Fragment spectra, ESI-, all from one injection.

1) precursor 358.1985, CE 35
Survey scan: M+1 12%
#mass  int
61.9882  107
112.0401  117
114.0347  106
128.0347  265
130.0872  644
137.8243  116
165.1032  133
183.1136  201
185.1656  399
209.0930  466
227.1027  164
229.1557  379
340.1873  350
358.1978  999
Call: Composition C16H28N3O6-; not identified further. Class: Carboxylic acids and derivatives. Retention time: 435 s.
Peak assignments: m/z 358.1978 C16H28N3O6- (precursor); m/z 340.1873 C16H26N3O5- (H2O lost); m/z 229.1557 C11H21N2O3-; m/z 227.1027 C10H15N2O4-; m/z 209.0930 C10H13N2O3-; m/z 185.1656 C10H21N2O-; m/z 183.1136 C9H15N2O2-; m/z 165.1032 C9H13N2O-; m/z 130.0872 C6H12NO2-; m/z 128.0347 C5H6NO3-; m/z 112.0401 C5H6NO2-

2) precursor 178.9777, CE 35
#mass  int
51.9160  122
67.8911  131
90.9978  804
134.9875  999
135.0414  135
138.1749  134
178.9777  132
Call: Unassigned. Retention time: 349 s.

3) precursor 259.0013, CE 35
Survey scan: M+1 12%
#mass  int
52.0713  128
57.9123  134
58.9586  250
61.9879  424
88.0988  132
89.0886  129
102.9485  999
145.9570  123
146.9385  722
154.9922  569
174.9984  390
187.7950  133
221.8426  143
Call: Unassigned. Retention time: 427 s.

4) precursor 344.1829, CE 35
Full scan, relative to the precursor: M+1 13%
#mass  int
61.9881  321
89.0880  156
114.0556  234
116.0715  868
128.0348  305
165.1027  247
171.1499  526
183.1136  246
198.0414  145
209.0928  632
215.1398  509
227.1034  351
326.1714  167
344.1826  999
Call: Composition C15H26N3O6-; not identified further. Class: Carboxylic acids and derivatives. Retention time: 368 s.
Peak assignments: m/z 344.1826 C15H26N3O6- (precursor); m/z 326.1714 C15H24N3O5- (H2O lost); m/z 227.1034 C10H15N2O4-; m/z 215.1398 C10H19N2O3-; m/z 209.0928 C10H13N2O3-; m/z 198.0414 C8H8NO5-; m/z 183.1136 C9H15N2O2-; m/z 171.1499 C9H19N2O-; m/z 165.1027 C9H13N2O-; m/z 128.0348 C5H6NO3-; m/z 116.0715 C5H10NO2-; m/z 114.0556 C5H8NO2-

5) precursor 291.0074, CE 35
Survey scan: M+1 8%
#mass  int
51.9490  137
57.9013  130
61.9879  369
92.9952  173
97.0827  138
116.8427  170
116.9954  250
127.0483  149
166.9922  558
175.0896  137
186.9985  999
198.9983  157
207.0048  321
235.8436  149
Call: Unassigned. Retention time: 452 s.

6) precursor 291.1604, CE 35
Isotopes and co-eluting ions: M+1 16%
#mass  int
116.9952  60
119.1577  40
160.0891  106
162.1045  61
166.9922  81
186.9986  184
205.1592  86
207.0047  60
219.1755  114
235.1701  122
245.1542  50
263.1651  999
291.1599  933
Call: Ion C17H23O4-, likely [M-H]- of C17H24O4; structure open. Retention time: 587 s.
Peak assignments: m/z 291.1599 C17H23O4- (precursor); m/z 263.1651 C16H23O3- (CO lost); m/z 245.1542 C16H21O2- (CH2O2 lost); m/z 235.1701 C15H23O2- (C2O2 lost); m/z 219.1755 C15H23O- (C2O3 lost); m/z 205.1592 C14H21O- (C3H2O3 lost); m/z 160.0891 C11H12O-•
Possible structures for C17H24O4 [M-H]- (probability): 3-(3,5-ditert-butyl-4-hydroxyphenyl)-2-oxopropanoic acid, CC(C)(C)c1cc(CC(=O)C(=O)O)cc(C(C)(C)C)c1O, p=0.15; other, p=0.85

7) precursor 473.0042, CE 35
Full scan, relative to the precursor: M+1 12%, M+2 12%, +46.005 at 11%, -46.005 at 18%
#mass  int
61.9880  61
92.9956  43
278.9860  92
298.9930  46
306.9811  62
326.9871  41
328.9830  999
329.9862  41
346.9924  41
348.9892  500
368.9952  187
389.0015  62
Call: Unknown. Retention time: 553 s.

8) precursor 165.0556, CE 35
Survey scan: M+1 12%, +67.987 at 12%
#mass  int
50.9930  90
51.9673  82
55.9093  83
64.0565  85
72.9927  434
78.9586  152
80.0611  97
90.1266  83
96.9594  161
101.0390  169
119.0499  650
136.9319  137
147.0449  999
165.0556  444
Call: Composition C9H9O3-; not identified further. Class: Phenylpropanoic acids. Retention time: 453 s.
Peak assignments: m/z 165.0556 C9H9O3- (precursor); m/z 147.0449 C9H7O2- (H2O lost); m/z 119.0499 C8H7O- (CH2O2 lost); m/z 101.0390 C8H5- (CH2O2 + H2O lost); m/z 72.9927 C2HO3- (C7H8 lost)

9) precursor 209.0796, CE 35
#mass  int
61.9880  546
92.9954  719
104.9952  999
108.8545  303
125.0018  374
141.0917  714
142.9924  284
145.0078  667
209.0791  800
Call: Composition C9H14NaO4-; not identified further. This ion alone may not settle the call. Retention time: 504 s.
Peak assignments: m/z 209.0791 C9H14NaO4- (precursor); m/z 141.0917 C8H13O2- (CHNaO2 lost); m/z 104.9952 C4H2NaO2-; m/z 92.9954 C3H2NaO2-

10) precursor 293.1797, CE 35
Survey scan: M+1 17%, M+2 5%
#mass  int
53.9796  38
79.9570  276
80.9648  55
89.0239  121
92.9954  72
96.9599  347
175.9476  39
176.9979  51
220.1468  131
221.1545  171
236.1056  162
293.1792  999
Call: Ion C14H29O4S-, likely [M-H]- of C14H30O4S; structure open. Retention time: 609 s.
Peak assignments: m/z 293.1792 C14H29O4S- (precursor); m/z 221.1545 C14H21O2- (H8O2S lost); m/z 96.9599 HO4S-; m/z 89.0239 C3H5O3-; m/z 80.9648 HO3S-
Possible structures for C14H30O4S [M-H]- (probability): Myristyl sulfate, CCCCCCCCCCCCCCOS(=O)(=O)O, p=0.30; sodium-tetradecyl-sulfate, CCCCC(CC)CCC(CC(C)C)OS(=O)(=O)O, p=0.03; other, p=0.67

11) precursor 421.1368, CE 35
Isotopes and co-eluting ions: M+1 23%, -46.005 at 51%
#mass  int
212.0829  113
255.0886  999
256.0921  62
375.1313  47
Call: Composition C18H21N4O8-; not identified further. Class: Pteridines and derivatives. Retention time: 431 s.
Peak assignments: m/z 375.1313 C17H19N4O6- (CH2O2 lost); m/z 255.0886 C13H11N4O2-; m/z 212.0829 C12H10N3O-

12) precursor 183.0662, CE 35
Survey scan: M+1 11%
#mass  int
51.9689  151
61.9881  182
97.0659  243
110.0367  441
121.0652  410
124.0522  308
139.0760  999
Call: Composition C9H11O4-; not identified further. Retention time: 358 s.
Peak assignments: m/z 139.0760 C8H11O2- (CO2 lost); m/z 124.0522 C7H8O2-•; m/z 121.0652 C8H9O- (CH2O3 lost); m/z 110.0367 C6H6O2-•; m/z 97.0659 C6H9O- (C3H2O3 lost)

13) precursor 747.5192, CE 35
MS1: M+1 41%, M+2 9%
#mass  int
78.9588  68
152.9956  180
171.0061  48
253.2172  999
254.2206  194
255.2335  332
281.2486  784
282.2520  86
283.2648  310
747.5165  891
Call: PG 34:1, C40H77O10P, [M-H]-; phosphatidylglycerol (or its isomer BMP) by its class-specific fragments. Retention time: 603 s.
Peak assignments: m/z 747.5165 C40H76O10P- (precursor); m/z 283.2648 C18H35O2-; m/z 281.2486 C18H33O2-; m/z 255.2335 C16H31O2-; m/z 253.2172 C16H29O2-; m/z 171.0061 C3H8O6P-; m/z 152.9956 C3H6O5P-; m/z 78.9588 O3P-

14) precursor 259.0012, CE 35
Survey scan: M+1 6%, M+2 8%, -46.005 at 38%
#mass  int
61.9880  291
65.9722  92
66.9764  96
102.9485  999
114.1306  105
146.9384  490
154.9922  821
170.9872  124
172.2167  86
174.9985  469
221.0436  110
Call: Not annotated. Retention time: 480 s.

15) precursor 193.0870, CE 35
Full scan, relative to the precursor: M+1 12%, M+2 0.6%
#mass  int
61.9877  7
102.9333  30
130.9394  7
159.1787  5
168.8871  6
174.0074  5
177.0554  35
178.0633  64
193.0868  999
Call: Composition C11H13O3-; not identified further. Retention time: 554 s.
Peak assignments: m/z 193.0868 C11H13O3- (precursor); m/z 178.0633 C10H10O3-•; m/z 177.0554 C10H9O3- (CH4 lost)

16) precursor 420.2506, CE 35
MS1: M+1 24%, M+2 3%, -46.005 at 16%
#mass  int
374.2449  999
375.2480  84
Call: Composition C22H34N3O5-; not identified further. Class: Benzene and substituted derivatives. Retention time: 567 s.
Peak assignments: m/z 374.2449 C21H32N3O3- (CH2O2 lost)

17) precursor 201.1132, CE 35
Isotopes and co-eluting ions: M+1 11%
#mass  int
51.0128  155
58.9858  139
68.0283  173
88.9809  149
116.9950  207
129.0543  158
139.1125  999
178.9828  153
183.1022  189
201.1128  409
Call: Ion C10H17O4-, likely [M-H]- of C10H18O4; structure open. Retention time: 529 s.
Peak assignments: m/z 201.1128 C10H17O4- (precursor); m/z 183.1022 C10H15O3- (H2O lost); m/z 139.1125 C9H15O- (CH2O3 lost)
Possible structures for C10H18O4 [M-H]- (probability): Sebacic acid, O=C(O)CCCCCCCCC(=O)O, p=0.48; other, p=0.52

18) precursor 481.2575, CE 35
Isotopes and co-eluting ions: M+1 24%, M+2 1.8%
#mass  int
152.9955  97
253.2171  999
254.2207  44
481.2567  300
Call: lysophosphatidylglycerol; LPG 16:1; C22H43O9P; [M-H]-. Retention time: 594 s.
Peak assignments: m/z 481.2567 C22H42O9P- (precursor); m/z 253.2171 C16H29O2-; m/z 152.9955 C3H6O5P-

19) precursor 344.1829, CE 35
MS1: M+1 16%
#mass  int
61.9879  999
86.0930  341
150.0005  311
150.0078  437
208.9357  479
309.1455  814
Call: Unassigned. Retention time: 417 s.

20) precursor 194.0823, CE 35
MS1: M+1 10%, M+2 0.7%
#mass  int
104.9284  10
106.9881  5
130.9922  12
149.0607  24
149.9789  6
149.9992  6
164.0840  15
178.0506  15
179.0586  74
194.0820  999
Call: Ion C10H12NO3-, likely [M-H]- of C10H13NO3; structure open. Retention time: 583 s.
Peak assignments: m/z 194.0820 C10H12NO3- (precursor); m/z 179.0586 C9H9NO3-•; m/z 178.0506 C9H8NO3- (CH4 lost); m/z 149.0607 C9H9O2- (CH3NO lost)
Possible structures for C10H13NO3 [M-H]- (probability): 2-tert-butyl-4-nitrophenol, CC(C)(C)c1cc([N+](=O)[O-])ccc1O, p=0.15; other, p=0.85

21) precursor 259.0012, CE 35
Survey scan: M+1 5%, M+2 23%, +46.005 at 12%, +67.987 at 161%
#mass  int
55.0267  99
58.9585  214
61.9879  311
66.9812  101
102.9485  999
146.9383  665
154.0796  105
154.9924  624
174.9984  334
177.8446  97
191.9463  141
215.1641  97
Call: No annotation. Retention time: 508 s.

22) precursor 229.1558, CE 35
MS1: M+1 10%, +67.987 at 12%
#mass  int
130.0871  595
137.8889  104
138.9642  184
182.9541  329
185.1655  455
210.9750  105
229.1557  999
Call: Ion C11H21N2O3-, likely [M-H]- of C11H22N2O3; structure open. Retention time: 351 s.
Peak assignments: m/z 229.1557 C11H21N2O3- (precursor); m/z 185.1655 C10H21N2O- (CO2 lost); m/z 130.0871 C6H12NO2- (C5H9NO lost)
Possible structures for C11H22N2O3 [M-H]- (probability): Valylleucine, CC(C)CC(NC(=O)C(N)C(C)C)C(=O)O, p=0.23; ValylIsoleucine, CCC(C)C(NC(=O)C(N)C(C)C)C(=O)O, p=0.13; 2-(5-aminopentanoylamino)-4-methylpentanoic acid, CC(C)CC(NC(=O)CCCCN)C(=O)O, p=0.05; other, p=0.59

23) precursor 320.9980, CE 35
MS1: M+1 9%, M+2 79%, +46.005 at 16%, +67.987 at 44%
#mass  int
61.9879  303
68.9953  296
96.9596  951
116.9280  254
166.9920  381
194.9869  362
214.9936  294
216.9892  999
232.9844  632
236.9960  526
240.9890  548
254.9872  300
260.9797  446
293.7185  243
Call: No confident match or formula. Retention time: 545 s.

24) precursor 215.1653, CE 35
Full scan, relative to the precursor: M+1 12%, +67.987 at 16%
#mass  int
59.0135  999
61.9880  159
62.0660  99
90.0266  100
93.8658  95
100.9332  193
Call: Composition C12H23O3-; not identified further. Retention time: 601 s.
Peak assignments: m/z 59.0135 C2H3O2-

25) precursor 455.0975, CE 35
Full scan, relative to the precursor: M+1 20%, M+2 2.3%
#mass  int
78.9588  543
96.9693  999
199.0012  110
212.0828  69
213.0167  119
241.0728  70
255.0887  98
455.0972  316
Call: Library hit: flavin mononucleotide; C17H21N4O9P; [M-H]-; Cc1cc2nc3c(=O)[nH]c(=O)nc-3n(CC(O)C(O)C(O)COP(=O)(O)O)c2cc1C. Retention time: 397 s.
Peak assignments: m/z 455.0972 C17H20N4O9P- (precursor); m/z 255.0887 C13H11N4O2- from *Cn1c2nc(=O)[nH]c(=O)c-2nc2cc(C)c(C)cc21; m/z 241.0728 C12H9N4O2- from *n1c2nc(=O)[nH]c(=O)c-2nc2cc(C)c(C)cc21; m/z 213.0167 C5H10O7P- from *CC(O)C(O)C(O)COP(=O)(O)O; m/z 212.0828 C12H10N3O-; m/z 199.0012 C4H8O7P- from *C(O)C(O)C(O)COP(=O)(O)O; m/z 96.9693 H2O4P- dihydrogen phosphate; m/z 78.9588 O3P- metaphosphate

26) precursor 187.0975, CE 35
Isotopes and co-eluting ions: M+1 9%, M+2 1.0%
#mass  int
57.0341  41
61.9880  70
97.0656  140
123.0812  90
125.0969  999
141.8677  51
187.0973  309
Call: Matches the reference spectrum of Azelaic acid. Formula C9H16O4, ion [M-H]-, structure O=C(O)CCCCCCCC(=O)O. Shorthand FA 9:1;O2. Compound class: Fatty Acyls. Retention time: 502 s.
Peak assignments: m/z 187.0973 C9H15O4- (precursor); m/z 125.0969 C8H13O- (CH2O3 lost); m/z 123.0812 C8H11O- (CH2O2 + H2O lost); m/z 97.0656 C6H9O- (C3H6O3 lost); m/z 57.0341 C3H5O-

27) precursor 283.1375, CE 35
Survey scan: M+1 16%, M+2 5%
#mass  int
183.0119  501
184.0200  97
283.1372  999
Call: Ion C15H23O3S-, likely [M-H]- of C15H24O3S; structure open. Class: Benzene and substituted derivatives. Retention time: 606 s.
Peak assignments: m/z 283.1372 C15H23O3S- (precursor); m/z 184.0200 C8H8O3S-•; m/z 183.0119 C8H7O3S-
Possible structures for C15H24O3S [M-H]- (probability): 4-nonan-2-ylbenzenesulfonic acid, CCCCCCCC(C)c1ccc(S(=O)(=O)O)cc1, p=0.10; 4-(4,6-dimethylheptan-2-yl)benzenesulfonic acid, CC(C)CC(C)CC(C)c1ccc(S(=O)(=O)O)cc1, p=0.04; other, p=0.86

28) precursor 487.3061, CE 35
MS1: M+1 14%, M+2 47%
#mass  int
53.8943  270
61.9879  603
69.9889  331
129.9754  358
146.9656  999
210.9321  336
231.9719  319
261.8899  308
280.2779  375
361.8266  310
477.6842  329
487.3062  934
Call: No annotation. Retention time: 472 s.

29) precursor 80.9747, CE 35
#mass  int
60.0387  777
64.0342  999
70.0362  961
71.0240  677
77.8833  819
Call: No confident match or formula. Retention time: 487 s.

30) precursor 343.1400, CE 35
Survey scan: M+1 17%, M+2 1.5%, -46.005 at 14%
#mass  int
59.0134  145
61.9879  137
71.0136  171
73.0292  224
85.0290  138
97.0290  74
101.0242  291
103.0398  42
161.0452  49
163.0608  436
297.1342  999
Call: Composition C16H23O8-; not identified further. Retention time: 489 s.
Peak assignments: m/z 297.1342 C15H21O6- (CH2O2 lost); m/z 163.0608 C6H11O5-; m/z 161.0452 C6H9O5-; m/z 103.0398 C4H7O3-; m/z 101.0242 C4H5O3-; m/z 97.0290 C5H5O2-; m/z 85.0290 C4H5O2-; m/z 73.0292 C3H5O2-; m/z 71.0136 C3H3O2-; m/z 59.0134 C2H3O2-

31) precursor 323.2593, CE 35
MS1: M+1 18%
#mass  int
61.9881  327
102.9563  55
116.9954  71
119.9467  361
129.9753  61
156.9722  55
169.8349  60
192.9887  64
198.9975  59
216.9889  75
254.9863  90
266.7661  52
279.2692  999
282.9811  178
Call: Composition C20H35O3-; not identified further. Retention time: 582 s.
Peak assignments: m/z 279.2692 C19H35O- (CO2 lost)

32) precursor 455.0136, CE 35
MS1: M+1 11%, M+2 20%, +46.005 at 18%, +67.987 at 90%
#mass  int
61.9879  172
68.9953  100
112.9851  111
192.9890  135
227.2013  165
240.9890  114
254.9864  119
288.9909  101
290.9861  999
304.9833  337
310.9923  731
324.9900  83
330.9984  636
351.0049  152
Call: Unassigned. Retention time: 562 s.

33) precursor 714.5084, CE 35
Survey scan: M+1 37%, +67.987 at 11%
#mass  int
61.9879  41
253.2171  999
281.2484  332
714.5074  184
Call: Lipid: PE 16:1_18:1 (C39H74NO8P, [M-H]-). Retention time: 605 s.
Peak assignments: m/z 714.5074 C39H73NO8P- (precursor); m/z 281.2484 C18H33O2-; m/z 253.2171 C16H29O2-

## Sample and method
Species: Vibrio cholerae
Acquired on: Thermo Fusion Orbitrap
Run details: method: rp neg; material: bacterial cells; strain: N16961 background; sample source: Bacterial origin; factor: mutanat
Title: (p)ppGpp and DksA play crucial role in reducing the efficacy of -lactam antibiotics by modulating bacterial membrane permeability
